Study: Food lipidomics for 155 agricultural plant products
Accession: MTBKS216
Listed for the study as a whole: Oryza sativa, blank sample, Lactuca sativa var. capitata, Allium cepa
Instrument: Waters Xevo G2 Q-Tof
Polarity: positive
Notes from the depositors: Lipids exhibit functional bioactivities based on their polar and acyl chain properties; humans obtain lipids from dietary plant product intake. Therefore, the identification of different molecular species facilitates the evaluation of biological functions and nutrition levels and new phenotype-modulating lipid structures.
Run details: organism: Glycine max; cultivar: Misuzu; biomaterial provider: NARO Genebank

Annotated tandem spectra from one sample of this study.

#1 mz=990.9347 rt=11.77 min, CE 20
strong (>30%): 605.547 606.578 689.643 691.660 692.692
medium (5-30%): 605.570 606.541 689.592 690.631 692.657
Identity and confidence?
Composition C63H124NO6+; not identified further.
Fragment ions: 605.547 = C39H73O4+ | 606.578 = C39H76NO3+ | 689.643 = C45H85O4+ | 691.660 = C45H87O4+ | 692.657 = C44H86NO4+ | 692.692 = C45H90NO3+

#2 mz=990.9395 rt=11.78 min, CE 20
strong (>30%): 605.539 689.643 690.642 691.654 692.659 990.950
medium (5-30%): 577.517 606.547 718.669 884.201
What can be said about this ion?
Composition C63H124NO6+; not identified further.
Fragment ions: 577.517 = C37H69O4+ | 606.547 = C38H72NO4+ | 689.643 = C45H85O4+ | 690.642 = C44H84NO4+ | 692.659 = C44H86NO4+ | 718.669 = C46H88NO4+ | 990.950 = C63H124NO6+ precursor

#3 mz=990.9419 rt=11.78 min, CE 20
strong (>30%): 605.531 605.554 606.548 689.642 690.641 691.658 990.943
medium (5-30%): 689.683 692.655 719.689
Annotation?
Composition C63H124NO6+; not identified further.
Fragment ions: 605.554 = C39H73O4+ | 606.548 = C38H72NO4+ | 689.642 = C45H85O4+ | 689.683 = C46H89O3+ | 690.641 = C44H84NO4+ | 691.658 = C45H87O4+ | 692.655 = C44H86NO4+ | 719.689 = C47H91O4+ | 990.943 = C63H124NO6+ precursor

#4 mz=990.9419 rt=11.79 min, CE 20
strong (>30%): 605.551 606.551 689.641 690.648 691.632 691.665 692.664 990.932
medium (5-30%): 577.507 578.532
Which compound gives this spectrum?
Composition C63H124NO6+; not identified further. Class: Glycerolipids.
Fragment ions: 605.551 = C39H73O4+ | 606.551 = C38H72NO4+ | 689.641 = C45H85O4+ | 691.665 = C45H87O4+

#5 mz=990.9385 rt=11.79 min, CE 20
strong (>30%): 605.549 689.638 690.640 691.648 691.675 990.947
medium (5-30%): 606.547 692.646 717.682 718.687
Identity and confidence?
Composition C63H124NO6+; not identified further.
Fragment ions: 605.549 = C39H73O4+ | 606.547 = C38H72NO4+ | 717.682 = C47H89O4+ | 990.947 = C63H124NO6+ precursor

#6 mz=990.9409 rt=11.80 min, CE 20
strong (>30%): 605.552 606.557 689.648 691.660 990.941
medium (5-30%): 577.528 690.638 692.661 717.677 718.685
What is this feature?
Composition C63H124NO6+; not identified further. Class: Glycerolipids.
Fragment ions: 605.552 = C39H73O4+ | 689.648 = C45H85O4+ | 690.638 = C44H84NO4+ | 691.660 = C45H87O4+ | 717.677 = C47H89O4+ | 990.941 = C63H124NO6+ precursor

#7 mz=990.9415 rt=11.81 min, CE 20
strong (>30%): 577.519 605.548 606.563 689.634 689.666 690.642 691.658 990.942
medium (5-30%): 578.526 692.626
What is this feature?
Composition C63H124NO6+; not identified further.
Fragment ions: 577.519 = C37H69O4+ | 605.548 = C39H73O4+ | 690.642 = C44H84NO4+ | 691.658 = C45H87O4+ | 990.942 = C63H124NO6+ precursor

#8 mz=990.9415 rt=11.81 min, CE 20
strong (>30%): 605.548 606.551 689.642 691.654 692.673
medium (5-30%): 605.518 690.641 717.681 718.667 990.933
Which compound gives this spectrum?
Composition C63H124NO6+; not identified further. Class: Glycerolipids.
Fragment ions: 605.548 = C39H73O4+ | 689.642 = C45H85O4+ | 690.641 = C44H84NO4+ | 717.681 = C47H89O4+ | 718.667 = C46H88NO4+ | 990.933 = C63H124NO6+ precursor

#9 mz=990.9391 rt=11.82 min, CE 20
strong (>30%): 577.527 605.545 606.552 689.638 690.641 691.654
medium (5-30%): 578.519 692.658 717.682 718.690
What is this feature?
Composition C63H124NO6+; not identified further.
Fragment ions: 578.519 = C36H68NO4+ | 690.641 = C44H84NO4+ | 717.682 = C47H89O4+

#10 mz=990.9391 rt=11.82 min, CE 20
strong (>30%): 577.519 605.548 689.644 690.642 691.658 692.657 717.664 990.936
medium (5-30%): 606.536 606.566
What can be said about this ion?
Composition C63H124NO6+; not identified further.
Fragment ions: 577.519 = C37H69O4+ | 605.548 = C39H73O4+ | 689.644 = C45H85O4+ | 690.642 = C44H84NO4+ | 691.658 = C45H87O4+ | 692.657 = C44H86NO4+ | 990.936 = C63H124NO6+ precursor

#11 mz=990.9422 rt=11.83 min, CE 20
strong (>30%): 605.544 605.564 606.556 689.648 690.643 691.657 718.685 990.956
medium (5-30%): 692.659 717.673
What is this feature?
Composition C63H124NO6+; not identified further.
Fragment ions: 689.648 = C45H85O4+ | 690.643 = C44H84NO4+ | 691.657 = C45H87O4+ | 717.673 = C47H89O4+ | 990.956 = C63H124NO6+ precursor

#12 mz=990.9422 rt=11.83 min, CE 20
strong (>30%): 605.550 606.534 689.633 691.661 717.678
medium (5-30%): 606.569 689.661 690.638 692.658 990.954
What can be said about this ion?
Composition C63H124NO6+; not identified further. Class: Glycerolipids.
Fragment ions: 605.550 = C39H73O4+ | 691.661 = C45H87O4+ | 692.658 = C44H86NO4+ | 717.678 = C47H89O4+ | 990.954 = C63H124NO6+ precursor
